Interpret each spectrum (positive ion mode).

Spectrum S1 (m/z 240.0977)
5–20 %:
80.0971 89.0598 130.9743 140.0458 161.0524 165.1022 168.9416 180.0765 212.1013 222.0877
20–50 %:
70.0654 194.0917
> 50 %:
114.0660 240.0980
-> Tentative composition C10H14N3O4+. Retention time: 349 s.
Peaks: 70.0654: C4H8N+ (loss of C6H6N2O4); 89.0598: C4H9O2+ (loss of C6H5N3O2); 114.0660: C4H8N3O+ (loss of C6H6O3); 140.0458: C5H6N3O2+ (loss of C5H8O2); 165.1022: C9H13N2O+ (loss of CHNO3); 180.0765: C8H10N3O2+ (loss of C2H4O2); 194.0917: C9H12N3O2+ (loss of CH2O2); 222.0877: C10H12N3O3+ (loss of H2O); 240.0980: precursor

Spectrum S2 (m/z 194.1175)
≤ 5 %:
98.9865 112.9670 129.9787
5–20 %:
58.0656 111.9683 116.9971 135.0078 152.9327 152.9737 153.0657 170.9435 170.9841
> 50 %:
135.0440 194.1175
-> Composition C11H16NO2+; not identified further. Retention time: 369 s.
Peaks: 58.0656: C3H8N+ (loss of C8H8O2); 135.0440: C8H7O2+ (loss of C3H9N); 194.1175: precursor

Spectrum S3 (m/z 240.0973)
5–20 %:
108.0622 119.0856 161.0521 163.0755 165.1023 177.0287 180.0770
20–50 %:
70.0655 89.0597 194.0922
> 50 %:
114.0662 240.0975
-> Tentative composition C10H14N3O4+. Retention time: 380 s.
Peaks: 70.0655: C4H8N+ (loss of C6H6N2O4); 89.0597: C4H9O2+ (loss of C6H5N3O2); 114.0662: C4H8N3O+ (loss of C6H6O3); 119.0856: C9H11+ (loss of CH3N3O4); 165.1023: C9H13N2O+ (loss of CHNO3); 177.0287: C8H5N2O3+ (loss of C2H9NO); 180.0770: C8H10N3O2+ (loss of C2H4O2); 194.0922: C9H12N3O2+ (loss of CH2O2); 240.0975: precursor

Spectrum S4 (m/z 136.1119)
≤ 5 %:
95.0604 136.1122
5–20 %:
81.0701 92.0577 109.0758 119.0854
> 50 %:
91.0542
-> Composition C9H14N+; not identified further. Likely class: Benzene and substituted derivatives. Retention time: 387 s.
Peaks: 81.0701: C6H9+ (loss of C3H5N); 91.0542: C7H7+ (loss of C2H7N); 119.0854: C9H11+ (loss of NH3); 136.1122: precursor

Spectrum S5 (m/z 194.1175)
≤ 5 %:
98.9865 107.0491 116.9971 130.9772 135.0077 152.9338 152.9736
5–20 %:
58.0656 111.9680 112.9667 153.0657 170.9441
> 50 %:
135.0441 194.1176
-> Composition C11H16NO2+; not identified further. Retention time: 399 s.
Peaks: 58.0656: C3H8N+ (loss of C8H8O2); 107.0491: C7H7O+ (loss of C4H9NO); 135.0441: C8H7O2+ (loss of C3H9N); 194.1176: precursor

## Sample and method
MS platform: Q Exactive
Method: C18 RP-UHPLC, positive mode, Q Exactive
Run type: blank
Data set: IIN - Seed Urine Data
Tags: Urine, Diabetes, Human
